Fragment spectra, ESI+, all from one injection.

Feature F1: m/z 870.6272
(868.630,24)
(687.623,14)
(686.617,52)
(685.614,100) "C45H81O4+"
(683.596,14) "C45H79O4+"
(668.606,11)
(667.599,19)
(472.358,12) "C33H46NO+"
(359.281,17) "C23H37NO2+•"
(338.332,14)
(321.307,10)
(305.969,12)
(207.979,52)
(184.052,63)
Call: Fragments are those of a phosphatidylserine. Mass fits PS 42:3, C48H88NO10P, as [M+H]+. Retention 518 s.

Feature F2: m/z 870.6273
(868.627,25)
(787.562,10) "C47H80O7P+ loss of CH9NO3"
(686.616,50)
(685.615,100) "C45H81O4+"
(667.606,13)
(665.591,11)
(472.361,13)
(415.315,14)
(359.290,16)
(338.334,11)
(207.979,46)
(184.054,74)
(113.102,9)
(104.077,9)
Call: [M+H]+ of PS 42:3, C48H88NO10P (rule-based lipid annotation). Retention 522 s.

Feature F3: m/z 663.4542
(663.455,16) "C42H64O4P+ (precursor)"
(609.409,3)
(608.393,16)
(607.388,44)
(553.338,4)
(552.332,32)
(551.327,70) "C34H48O4P+"
(497.262,4)
(496.267,39)
(495.263,100)
(440.198,9)
(439.199,33)
(384.137,4)
(383.132,8)
Call: Tris(2,4-di-tert-butylphenyl)phosphate, C42H63O4P, [M+H]+, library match (level 2). SMILES CC(C)(C)c1ccc(OP(=O)(Oc2ccc(C(C)(C)C)cc2C(C)(C)C)Oc2ccc(C(C)(C)C)cc2C(C)(C)C)c(C(C)(C)C)c1. Compound class: Organic acids and derivatives / Organic phosphoric acids and derivatives. Retention 663 s.

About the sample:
Instrument: maXis
Run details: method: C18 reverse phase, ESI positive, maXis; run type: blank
Project: Sarcophyton coral samples from Palau
Keywords: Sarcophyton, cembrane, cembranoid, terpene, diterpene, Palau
